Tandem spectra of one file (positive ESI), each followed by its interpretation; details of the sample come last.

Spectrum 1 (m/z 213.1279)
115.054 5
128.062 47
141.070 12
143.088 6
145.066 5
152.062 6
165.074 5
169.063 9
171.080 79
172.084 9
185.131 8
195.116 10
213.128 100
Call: Ion formula C15H17O+; adduct and structure open. (p = 0.99). tR 479 s.
Assigned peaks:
  m/z 213.128 precursor
  m/z 195.116 C15H15+ (loss of H2O)
  m/z 171.080 C12H11O+ (loss of C3H6)
  m/z 145.066 C10H9O+ (loss of C5H8)
  m/z 141.070 C11H9+ (loss of C4H8O)
  m/z 128.062 C10H8+•
  m/z 115.054 C9H7+ (loss of C6H10O)

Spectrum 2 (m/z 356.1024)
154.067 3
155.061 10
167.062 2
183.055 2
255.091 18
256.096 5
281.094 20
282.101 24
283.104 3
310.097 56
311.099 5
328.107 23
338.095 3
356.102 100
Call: Ion C21H14N3O3+, likely [M+H]+ of C21H13N3O3; structure open. (p = 0.96). tR 523 s.
Assigned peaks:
  m/z 356.102 precursor
  m/z 328.107 C20H14N3O2+ (loss of CO)
  m/z 310.097 C20H12N3O+ (loss of CH2O2)
  m/z 281.094 C19H11N3+•
  m/z 255.091 C18H11N2+
  m/z 155.061 C10H7N2+
Candidates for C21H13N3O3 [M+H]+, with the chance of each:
  O=C(O)c1cc2c([nH]c3ccccc32)c(=O)c(-c2c[nH]c3ccccc23)n1, p=0.33
  Pityriacitrin B, O=C(O)c1cc2c([nH]c3ccccc32)c(C(=O)c2c[nH]c3ccccc23)n1, p=0.04
  not listed, p=0.63

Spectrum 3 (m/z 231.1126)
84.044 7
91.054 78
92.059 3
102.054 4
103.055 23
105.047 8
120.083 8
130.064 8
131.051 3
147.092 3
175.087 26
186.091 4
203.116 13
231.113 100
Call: Ion formula C13H15N2O2+; adduct and structure open. (p = 0.99). tR 319 s.
Assigned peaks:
  m/z 231.113 precursor
  m/z 186.091 C12H12NO+ (loss of CH3NO)
  m/z 175.087 C10H11N2O+ (loss of C3H4O)
  m/z 147.092 C9H11N2+ (loss of C4H4O2)
  m/z 103.055 C8H7+
  m/z 91.054 C7H7+
  m/z 84.044 C4H6NO+
Candidates, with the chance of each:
  3-benzyl-6-(2-hydroxyethyl)piperazine-2,5-dione, O=C1NC(Cc2ccccc2)C(=O)NC1CCO as [M+H-H2O]+, p=0.12
  O=C1NC2CCC(=O)N2C1Cc1ccccc1 as [M+H]+, p=0.06
  not listed, p=0.82

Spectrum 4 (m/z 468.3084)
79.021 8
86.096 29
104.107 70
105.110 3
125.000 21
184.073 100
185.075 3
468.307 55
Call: Fragments are those of a lysophosphatidylcholine. Mass fits LPC 14:0, C22H46NO7P, as [M+H]+. tR 546 s.
Assigned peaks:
  m/z 468.307 precursor
  m/z 184.073 C5H15NO4P+
  m/z 125.000 C2H6O4P+
  m/z 104.107 C5H14NO+
  m/z 86.096 C5H12N+

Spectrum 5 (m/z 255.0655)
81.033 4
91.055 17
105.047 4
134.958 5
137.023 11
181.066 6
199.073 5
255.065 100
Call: Ion C15H11O4+, likely [M+H]+ of C15H10O4; structure open. (p = 0.97). tR 355 s.
Assigned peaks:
  m/z 255.065 precursor
  m/z 137.023 C7H5O3+
  m/z 91.055 C7H7+
  m/z 81.033 C5H5O+
Candidates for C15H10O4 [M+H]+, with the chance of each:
  Daidzein, O=c1c(-c2ccc(O)cc2)coc2cc(O)ccc12, p=0.48
  Hispidol, O=C1C(=Cc2ccc(O)cc2)Oc2cc(O)ccc21, p=0.10
  not listed, p=0.42

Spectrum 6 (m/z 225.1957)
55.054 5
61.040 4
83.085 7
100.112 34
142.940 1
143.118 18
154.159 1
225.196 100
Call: Dicyclohexylurea, O=C(NC1CCCCC1)NC1CCCCC1; C13H24N2O, [M+H]+. No standard was run. Class: Organic carbonic acids and derivatives. (p = 0.99). tR 479 s.
Assigned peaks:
  m/z 225.196 precursor
  m/z 143.118 C7H15N2O+ (*NC(=O)NC1CCCCC1)
  m/z 100.112 C6H14N+ (*NC1CCCCC1)
  m/z 83.085 C6H11+ (*C1CCCCC1)
  m/z 55.054 C4H7+
Candidates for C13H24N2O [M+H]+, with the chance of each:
  Dicyclohexylurea, O=C(NC1CCCCC1)NC1CCCCC1, p=0.99
  not listed, p=0.01

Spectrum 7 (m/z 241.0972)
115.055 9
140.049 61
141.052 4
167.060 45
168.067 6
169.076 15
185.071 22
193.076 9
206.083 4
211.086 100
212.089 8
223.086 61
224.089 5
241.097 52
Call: Ion C14H13N2O2+, likely [M+H]+ of C14H12N2O2; structure open. (p = 1.00). tR 399 s.
Assigned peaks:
  m/z 241.097 precursor
  m/z 223.086 C14H11N2O+ (loss of H2O)
  m/z 211.086 C13H11N2O+ (loss of CH2O)
  m/z 193.076 C13H9N2+ (loss of CH4O2)
  m/z 185.071 C11H9N2O+ (loss of C3H4O)
  m/z 169.076 C11H9N2+ (loss of C3H4O2)
  m/z 167.060 C11H7N2+ (loss of C3H6O2)
  m/z 140.049 C10H6N+
  m/z 115.055 C9H7+
Candidates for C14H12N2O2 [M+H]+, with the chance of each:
  3-hydroxy-1-(9H-pyrido[3,4-b]indol-1-yl)propan-1-one, O=C(CCO)c1nccc2c1[nH]c1ccccc12 (in silico), p=0.19
  not listed, p=0.81

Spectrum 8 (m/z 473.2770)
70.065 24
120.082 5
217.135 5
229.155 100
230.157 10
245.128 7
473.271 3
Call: Ion formula C25H37N4O5+; adduct and structure open. (p = 0.94). tR 334 s.
Assigned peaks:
  m/z 473.271 precursor
  m/z 245.128 C14H17N2O2+
  m/z 229.155 C11H21N2O3+
  m/z 120.082 C8H10N+
  m/z 70.065 C4H8N+

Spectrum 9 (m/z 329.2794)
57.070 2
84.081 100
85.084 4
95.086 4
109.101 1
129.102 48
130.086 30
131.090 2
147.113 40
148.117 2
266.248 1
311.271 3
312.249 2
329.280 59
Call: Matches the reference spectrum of Lys-C12:0. Formula C18H36N2O3, ion [M+H]+, structure CCCCCCCCCCCC(=O)NC(CCCCN)C(=O)O. The spectrum does not place double bonds or branches. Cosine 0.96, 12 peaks. tR 498 s.
Assigned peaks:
  m/z 329.280 precursor
  m/z 311.271 C18H35N2O2+ (loss of H2O)
  m/z 266.248 C17H32NO+ (loss of CH5NO2)
  m/z 147.113 C6H15N2O2+
  m/z 130.086 C6H12NO2+
  m/z 129.102 C6H13N2O+
  m/z 109.101 C8H13+
  m/z 95.086 C7H11+
  m/z 84.081 C5H10N+
  m/z 57.070 C4H9+

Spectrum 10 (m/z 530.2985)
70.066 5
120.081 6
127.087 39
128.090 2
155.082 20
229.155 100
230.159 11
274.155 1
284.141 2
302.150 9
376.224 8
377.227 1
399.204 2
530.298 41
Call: Ion C27H40N5O6+, likely [M+H]+ of C27H39N5O6; structure open. Class: Polypeptides. (p = 1.00). tR 347 s.
Assigned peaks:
  m/z 530.298 precursor
  m/z 376.224 C20H30N3O4+
  m/z 302.150 C16H20N3O3+
  m/z 229.155 C11H21N2O3+
  m/z 155.082 C7H11N2O2+
  m/z 127.087 C6H11N2O+
  m/z 120.081 C8H10N+
  m/z 70.066 C4H8N+
Candidates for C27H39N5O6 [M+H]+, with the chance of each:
  CCC(C)C(NC(=O)C1CCCN1C(=O)C(Cc1ccccc1)NC(=O)C1CCCN1C(=O)CN)C(=O)O, p=0.49
  CC(C)CC(NC(=O)C1CCCN1C(=O)C(Cc1ccccc1)NC(=O)C1CCCN1C(=O)CN)C(=O)O, p=0.21
  not listed, p=0.30

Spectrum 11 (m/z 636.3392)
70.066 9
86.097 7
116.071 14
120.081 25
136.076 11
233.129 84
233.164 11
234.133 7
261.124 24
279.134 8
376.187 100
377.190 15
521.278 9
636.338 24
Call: Ion C34H46N5O7+, likely [M+H]+ of C34H45N5O7; structure open. (p = 0.98). tR 334 s.
Assigned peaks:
  m/z 636.338 precursor
  m/z 521.278 C29H37N4O5+
  m/z 376.187 C19H26N3O5+
  m/z 279.134 C14H19N2O4+
  m/z 261.124 C14H17N2O3+
  m/z 233.164 C14H21N2O+
  m/z 233.129 C13H17N2O2+
  m/z 136.076 C8H10NO+
  m/z 120.081 C8H10N+
  m/z 116.071 C5H10NO2+
  m/z 86.097 C5H12N+
  m/z 70.066 C4H8N+
Candidates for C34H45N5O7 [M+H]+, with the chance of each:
  CC(C)CC(NC(=O)C(N)Cc1ccccc1)C(=O)N1CCCC1C(=O)NC(Cc1ccc(O)cc1)C(=O)N1CCCC1C(=O)O (in silico), p=0.06
  CCC(C)C(NC(=O)C(N)Cc1ccccc1)C(=O)N1CCCC1C(=O)NC(Cc1ccc(O)cc1)C(=O)N1CCCC1C(=O)O (in silico), p=0.05
  not listed, p=0.89

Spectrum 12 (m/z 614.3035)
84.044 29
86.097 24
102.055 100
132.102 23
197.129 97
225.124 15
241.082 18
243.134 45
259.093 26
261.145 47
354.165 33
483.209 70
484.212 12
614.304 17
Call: Ion C27H44N5O11+, likely [M+H]+ of C27H43N5O11; structure open. Class: Polypeptides. (p = 0.94). tR 330 s.
Assigned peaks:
  m/z 614.304 precursor
  m/z 483.209 C21H31N4O9+
  m/z 354.165 C16H24N3O6+
  m/z 261.145 C11H21N2O5+
  m/z 259.093 C10H15N2O6+
  m/z 243.134 C11H19N2O4+
  m/z 241.082 C10H13N2O5+
  m/z 225.124 C11H17N2O3+
  m/z 197.129 C10H17N2O2+
  m/z 132.102 C6H14NO2+
  m/z 102.055 C4H8NO2+
  m/z 86.097 C5H12N+
  m/z 84.044 C4H6NO+
Candidates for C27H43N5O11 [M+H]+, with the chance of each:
  CC(C)CC(NC(=O)C(CCC(=O)O)NC(=O)C(CCC(=O)O)NC(=O)C(CC(C)C)NC(=O)C1CCC(=O)N1)C(=O)O (in silico), p=0.11
  CCC(C)C(NC(=O)C(CCC(=O)O)NC(=O)C(CCC(=O)O)NC(=O)C(NC(=O)C1CCC(=O)N1)C(C)CC)C(=O)O (in silico), p=0.05
  not listed, p=0.84

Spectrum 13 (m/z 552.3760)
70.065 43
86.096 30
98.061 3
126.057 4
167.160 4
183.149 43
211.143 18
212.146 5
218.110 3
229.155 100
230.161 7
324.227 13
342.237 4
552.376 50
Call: Ion C28H50N5O6+, likely [M+H]+ of C28H49N5O6; structure open. Class: Carboxylic acids and derivatives. (p = 0.97). tR 386 s.
Assigned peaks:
  m/z 552.376 precursor
  m/z 324.227 C17H30N3O3+
  m/z 230.161 C9H20N5O2+
  m/z 229.155 C11H21N2O3+
  m/z 211.143 C9H17N5O+•
  m/z 183.149 C10H19N2O+
  m/z 86.096 C5H12N+
  m/z 70.065 C4H8N+
Candidates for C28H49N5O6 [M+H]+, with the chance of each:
  CC(C)CC(N)C(=O)N1CCCC1C(=O)NC(CC(C)C)C(=O)N1CCCC1C(=O)NC(CC(C)C)C(=O)O, p=0.33
  CCC(C)C(N)C(=O)N1CCCC1C(=O)NC(C(=O)N1CCCC1C(=O)NC(C(=O)O)C(C)CC)C(C)CC (in silico), p=0.10
  not listed, p=0.57

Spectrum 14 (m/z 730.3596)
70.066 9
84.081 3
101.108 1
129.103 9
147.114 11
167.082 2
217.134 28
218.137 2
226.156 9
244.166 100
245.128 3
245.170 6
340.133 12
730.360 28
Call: Ion formula C35H52N7O8S+; adduct and structure open. (p = 0.99). tR 308 s.
Assigned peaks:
  m/z 730.360 precursor
  m/z 244.166 C11H22N3O3+
  m/z 226.156 C11H20N3O2+
  m/z 217.134 C13H17N2O+
  m/z 147.114 C6H15N2O2+
  m/z 129.103 C6H13N2O+

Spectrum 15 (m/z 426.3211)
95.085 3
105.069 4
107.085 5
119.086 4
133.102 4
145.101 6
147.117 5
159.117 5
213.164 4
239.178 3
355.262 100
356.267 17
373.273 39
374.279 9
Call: C24H40O5, seen as [M+NH4]+. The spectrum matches cholic acid, CC(CCC(=O)O)C1CCC2C3C(O)CC4CC(O)CCC4(C)C3CC(O)C12C (MSI level 2). tR 496 s.
Assigned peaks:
  m/z 373.273 C24H37O3+ (loss of 2 H2O + NH3)
  m/z 355.262 C24H35O2+ (loss of H9NO3)
  m/z 213.164 C16H21+
  m/z 159.117 C12H15+
  m/z 147.117 C11H15+
  m/z 145.101 C11H13+
  m/z 119.086 C9H11+
  m/z 107.085 C8H11+
  m/z 105.069 C8H9+
  m/z 95.085 C7H11+

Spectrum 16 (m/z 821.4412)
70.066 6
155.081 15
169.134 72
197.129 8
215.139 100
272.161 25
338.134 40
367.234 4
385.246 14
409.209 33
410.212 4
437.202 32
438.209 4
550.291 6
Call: Ion C38H61N8O12+, likely [M+H]+ of C38H60N8O12; structure open. (p = 0.91). tR 333 s.
Assigned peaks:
  m/z 550.291 C31H40N3O6+
  m/z 338.134 C15H20N3O6+
  m/z 272.161 C12H22N3O4+
  m/z 215.139 C10H19N2O3+
  m/z 197.129 C10H17N2O2+
  m/z 169.134 C9H17N2O+
  m/z 155.081 C7H11N2O2+
  m/z 70.066 C4H8N+
Candidates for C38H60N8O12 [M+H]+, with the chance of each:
  CC(C)CC(NC(=O)C(NC(=O)C1CCCN1C(=O)C(CCC(=O)O)NC(=O)C1CCC(=O)N1)C(C)C)C(=O)NCC(=O)N1CCCC1C(=O)NC(C(=O)O)C(C)C (in silico), p=0.20
  not listed, p=0.80

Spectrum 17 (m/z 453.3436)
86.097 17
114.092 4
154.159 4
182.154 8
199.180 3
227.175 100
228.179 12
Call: Ion formula C24H45N4O4+; adduct and structure open. Class: Carboxylic acids and derivatives. (p = 1.00). tR 361 s.
Assigned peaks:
  m/z 227.175 C12H23N2O2+
  m/z 182.154 C11H20NO+
  m/z 86.097 C5H12N+

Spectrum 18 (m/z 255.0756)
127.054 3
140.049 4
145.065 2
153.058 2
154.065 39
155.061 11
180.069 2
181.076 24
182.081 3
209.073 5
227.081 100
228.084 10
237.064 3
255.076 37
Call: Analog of 11-Hydroxycanthin-6-one (O=c1cccc2c1c1cc[nH]c3ccc(=O)n2c31); mass difference +18.0106, +H2O. That gives C14H11N2O3+. Reads as water added: a hydrated form, or a less dehydrated ion of the same compound. Treat the relationship as a lead only. tR 437 s.
Assigned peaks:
  m/z 255.076 precursor
  m/z 227.081 C13H11N2O2+ (loss of CO)
  m/z 181.076 C12H9N2+ (loss of C2H2O3)
  m/z 155.061 C10H7N2+
  m/z 154.065 C11H8N+
  m/z 145.065 C10H9O+
  m/z 140.049 C10H6N+
  m/z 127.054 C10H7+

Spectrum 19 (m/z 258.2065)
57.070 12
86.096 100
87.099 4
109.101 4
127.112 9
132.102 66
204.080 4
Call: Putatively Leu-C8:0 (C14H27NO3, [M+H]+): CCCCCCCC(=O)NC(CC(C)C)C(=O)O Regioisomers cannot be ruled out by MS2. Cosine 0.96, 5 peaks. tR 516 s.
Assigned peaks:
  m/z 132.102 C6H14NO2+
  m/z 127.112 C8H15O+
  m/z 109.101 C8H13+
  m/z 86.096 C5H12N+
  m/z 57.070 C4H9+

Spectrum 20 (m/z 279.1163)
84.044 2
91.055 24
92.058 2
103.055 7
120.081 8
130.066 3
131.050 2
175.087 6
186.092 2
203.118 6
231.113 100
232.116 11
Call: Ion C14H19N2O2S+, likely [M+H]+ of C14H18N2O2S; structure open. Class: Carboxylic acids and derivatives. (p = 0.98). tR 319 s.
Assigned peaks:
  m/z 231.113 C13H15N2O2+ (loss of CH4S)
  m/z 203.118 C12H15N2O+ (loss of C2H4OS)
  m/z 175.087 C10H11N2O+
  m/z 120.081 C8H10N+
  m/z 103.055 C8H7+
  m/z 91.055 C7H7+
Candidates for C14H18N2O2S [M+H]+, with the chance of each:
  3-benzyl-6-(2-methylsulfanylethyl)piperazine-2,5-dione, CSCCC1NC(=O)C(Cc2ccccc2)NC1=O (in silico), p=0.21
  not listed, p=0.79

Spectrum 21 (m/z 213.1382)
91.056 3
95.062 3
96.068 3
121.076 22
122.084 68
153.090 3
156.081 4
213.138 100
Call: Ion C14H17N2+, likely [M+H]+ of C14H16N2; structure open. (p = 0.98). tR 488 s.
Assigned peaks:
  m/z 213.138 precursor
  m/z 156.081 C11H10N+ (loss of C3H7N)
  m/z 122.084 C7H10N2+•
  m/z 121.076 C7H9N2+ (loss of C7H8)
Candidates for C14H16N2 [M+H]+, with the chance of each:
  3,5-dimethyl-2-(2-phenylethyl)pyrazine, Cc1cnc(CCc2ccccc2)c(C)n1, p=0.09
  2,5-dimethyl-3-(2-phenylethyl)pyrazine, Cc1cnc(C)c(CCc2ccccc2)n1 (in silico), p=0.03
  not listed, p=0.88

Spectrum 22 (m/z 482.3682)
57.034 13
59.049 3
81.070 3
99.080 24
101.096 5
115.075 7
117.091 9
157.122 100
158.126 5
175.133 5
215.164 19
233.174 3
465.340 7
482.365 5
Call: Ion C24H52NO8+, likely [M+NH4]+ of C24H48O8; structure open. Class: Organooxygen compounds. (p = 0.98). tR 537 s.
Assigned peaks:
  m/z 482.365 precursor
  m/z 215.164 C12H23O3+
  m/z 175.133 C9H19O3+
  m/z 157.122 C9H17O2+
  m/z 117.091 C6H13O2+
  m/z 115.075 C6H11O2+
  m/z 101.096 C6H13O+
  m/z 99.080 C6H11O+
  m/z 57.034 C3H5O+
Candidates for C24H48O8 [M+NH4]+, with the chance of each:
  C=CCOCC(C)OCC(C)OCC(C)OCC(C)OCC(C)OCC(C)OCC(C)O (in silico), p=0.17
  C=CCOC(C)COC(C)COC(C)COC(C)COC(C)COC(C)COC(C)CO (in silico), p=0.03
  not listed, p=0.80

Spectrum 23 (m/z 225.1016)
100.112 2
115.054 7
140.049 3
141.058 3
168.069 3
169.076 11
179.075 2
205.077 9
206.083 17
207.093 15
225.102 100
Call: Ion formula C14H13N2O+; adduct and structure open. (p = 1.00). tR 506 s.
Assigned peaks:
  m/z 225.102 precursor
  m/z 207.093 C14H11N2+ (loss of H2O)
  m/z 206.083 C14H10N2+•
  m/z 169.076 C11H9N2+ (loss of C3H4O)
  m/z 141.058 C10H7N+•
  m/z 140.049 C10H6N+ (loss of C4H7NO)
  m/z 115.054 C9H7+

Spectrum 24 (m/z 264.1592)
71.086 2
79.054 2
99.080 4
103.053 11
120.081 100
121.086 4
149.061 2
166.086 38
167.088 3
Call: Putatively Phe-C6:0 (C15H21NO3, [M+H]+): CCCCCC(=O)NC(Cc1ccccc1)C(=O)O. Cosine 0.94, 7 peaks. tR 468 s.
Assigned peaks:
  m/z 166.086 C9H12NO2+ (*NC(Cc1ccccc1)C(=O)O)
  m/z 120.081 C8H10N+ phenylalanine immonium
  m/z 103.053 C8H7+
  m/z 99.080 C6H11O+ (*C(=O)CCCCC)
  m/z 71.086 C5H11+ (*CCCCC)

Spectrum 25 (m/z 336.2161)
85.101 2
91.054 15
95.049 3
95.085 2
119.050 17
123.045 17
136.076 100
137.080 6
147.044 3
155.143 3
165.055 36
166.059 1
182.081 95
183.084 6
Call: [M+H]+ of C10:0 N-Acyl Tyrosine (C19H29NO4); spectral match. CCCCCCCCCC(=O)NC(Cc1ccc(O)cc1)C(=O)O. Belongs to Organic acids and derivatives > Carboxylic acids and derivatives. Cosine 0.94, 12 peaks. tR 515 s.
Assigned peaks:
  m/z 182.081 C9H12NO3+ (*NC(Cc1ccc(O)cc1)C(=O)O)
  m/z 165.055 C9H9O3+ (*C(Cc1ccc(O)cc1)C(=O)O)
  m/z 155.143 C10H19O+ (*C(=O)CCCCCCCCC)
  m/z 147.044 C9H7O2+
  m/z 136.076 C8H10NO+ tyrosine immonium
  m/z 123.045 C7H7O2+
  m/z 119.050 C8H7O+
  m/z 95.085 C7H11+
  m/z 95.049 C6H7O+ (*c1ccc(O)cc1)
  m/z 91.054 C7H7+ benzyl/tropylium
  m/z 85.101 C6H13+ (*CCCCCC)

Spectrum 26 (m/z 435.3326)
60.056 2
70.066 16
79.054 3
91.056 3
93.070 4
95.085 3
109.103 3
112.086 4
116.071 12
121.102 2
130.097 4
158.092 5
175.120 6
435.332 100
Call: Ion C24H43N4O3+, likely [M+H]+ of C24H42N4O3; structure open. Class: Carboxylic acids and derivatives. (p = 0.94). tR 549 s.
Assigned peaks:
  m/z 435.332 precursor
  m/z 158.092 C6H12N3O2+
  m/z 130.097 C5H12N3O+
  m/z 121.102 C9H13+
  m/z 116.071 C5H10NO2+
  m/z 112.086 C5H10N3+
  m/z 95.085 C7H11+
  m/z 93.070 C7H9+
  m/z 79.054 C6H7+
  m/z 70.066 C4H8N+

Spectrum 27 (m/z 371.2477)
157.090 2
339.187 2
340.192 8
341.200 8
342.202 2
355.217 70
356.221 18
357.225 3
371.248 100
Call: Ion formula C26H31N2+; adduct and structure open. (p = 0.99). tR 514 s.
Assigned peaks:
  m/z 371.248 precursor
  m/z 355.217 C25H27N2+ (loss of CH4)
  m/z 341.200 C24H25N2+ (loss of C2H6)

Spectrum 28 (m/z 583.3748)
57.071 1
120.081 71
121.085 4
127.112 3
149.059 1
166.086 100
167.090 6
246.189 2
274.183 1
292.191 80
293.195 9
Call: Ion formula C34H51N2O6+; adduct and structure open. (p = 0.99). tR 520 s.
Assigned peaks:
  m/z 292.191 C17H26NO3+
  m/z 166.086 C9H12NO2+
  m/z 120.081 C8H10N+

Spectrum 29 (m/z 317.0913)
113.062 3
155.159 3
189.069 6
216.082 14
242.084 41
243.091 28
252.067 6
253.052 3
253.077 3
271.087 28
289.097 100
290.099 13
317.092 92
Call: Ion C19H13N2O3+, likely [M+H]+ of C19H12N2O3; structure open. (p = 0.94). tR 512 s.
Assigned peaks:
  m/z 317.092 precursor
  m/z 289.097 C18H13N2O2+ (loss of CO)
  m/z 271.087 C18H11N2O+ (loss of CH2O2)
  m/z 252.067 C15H10NO3+ (loss of C4H3N)
  m/z 243.091 C17H11N2+ (loss of C2H2O3)
  m/z 242.084 C17H10N2+•
  m/z 216.082 C16H10N+
  m/z 189.069 C15H9+
Candidates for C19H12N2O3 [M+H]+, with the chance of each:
  1-benzoyl-9H-pyrido[3,4-b]indole-3-carboxylic acid, O=C(O)c1cc2c([nH]c3ccccc32)c(C(=O)c2ccccc2)n1, p=0.16
  not listed, p=0.84

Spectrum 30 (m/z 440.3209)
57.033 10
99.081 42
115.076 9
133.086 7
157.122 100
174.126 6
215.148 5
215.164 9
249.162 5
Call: Ion C21H46NO8+, likely [M+NH4]+ of C21H42O8; structure open. Class: Organooxygen compounds. (p = 0.92). tR 470 s.
Assigned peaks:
  m/z 215.164 C12H23O3+
  m/z 157.122 C9H17O2+
  m/z 133.086 C6H13O3+
  m/z 115.076 C6H11O2+
  m/z 99.081 C6H11O+
  m/z 57.033 C3H5O+
Candidates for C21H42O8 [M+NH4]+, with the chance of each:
  C=CCOCC(C)OCC(C)OCC(C)OCC(C)OCCOCCOCCO (in silico), p=0.20
  not listed, p=0.80

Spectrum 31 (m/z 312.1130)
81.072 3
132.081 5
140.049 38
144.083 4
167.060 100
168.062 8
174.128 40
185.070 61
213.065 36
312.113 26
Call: Ion C20H14N3O+, likely [M+H]+ of C20H13N3O; structure open. (p = 0.95). tR 527 s.
Assigned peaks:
  m/z 312.113 precursor
  m/z 185.070 C11H9N2O+
  m/z 167.060 C11H7N2+
  m/z 140.049 C10H6N+
Candidates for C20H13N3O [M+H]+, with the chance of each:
  (1H-Indol-3-yl)(9H-pyrido[3,4-b]indol-1-yl)methanone, O=C(c1c[nH]c2ccccc12)c1nccc2c1[nH]c1ccccc12, p=0.50
  Marinoquinoline F, O=C(c1c[nH]c2ccccc12)c1nc2ccccc2c2cc[nH]c12, p=0.12
  not listed, p=0.38

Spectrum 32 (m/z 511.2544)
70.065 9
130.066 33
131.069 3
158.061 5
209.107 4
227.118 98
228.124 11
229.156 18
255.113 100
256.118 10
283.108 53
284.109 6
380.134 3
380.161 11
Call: Ion C27H35N4O6+, likely [M+H]+ of C27H34N4O6; structure open. (p = 0.97). tR 419 s.
Assigned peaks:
  m/z 380.161 C21H22N3O4+
  m/z 283.108 C16H15N2O3+
  m/z 255.113 C15H15N2O2+
  m/z 229.156 C11H21N2O3+
  m/z 227.118 C14H15N2O+
  m/z 158.061 C10H8NO+
  m/z 130.066 C9H8N+
  m/z 70.065 C4H8N+

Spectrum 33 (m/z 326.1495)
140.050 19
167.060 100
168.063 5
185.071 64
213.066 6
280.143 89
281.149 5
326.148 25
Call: Ion C18H20N3O3+, likely [M+H]+ of C18H19N3O3; structure open. (p = 1.00). tR 534 s.
Assigned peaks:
  m/z 326.148 precursor
  m/z 213.066 C12H9N2O2+
  m/z 185.071 C11H9N2O+
  m/z 167.060 C11H7N2+
  m/z 140.050 C10H6N+
Candidates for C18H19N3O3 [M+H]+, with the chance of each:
  CCC(C)C(NC(=O)c1cc2c(cn1)[nH]c1ccccc12)C(=O)O, p=0.12
  CCC(C)C(NC(=O)c1nccc2c1[nH]c1ccccc12)C(=O)O (in silico), p=0.09
  CC(C)CC(NC(=O)c1cc2c(cn1)[nH]c1ccccc12)C(=O)O, p=0.05
  not listed, p=0.74

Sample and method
Acquired on: ESI-qQTOF Impact II
Run details: extract: ethyl acetate crude extract; run type: medium control; method: positive mode UPLC-MS/MS; medium: TSB
Dataset: Streptomyces sp. BRA-346 CultureMediaVariation
Tags: Marine Bacteria, Epoxyketone peptides, Proteasome inhibitors, Lipopeptides, Metabolomics, NP3_MS_Workflow
Accession: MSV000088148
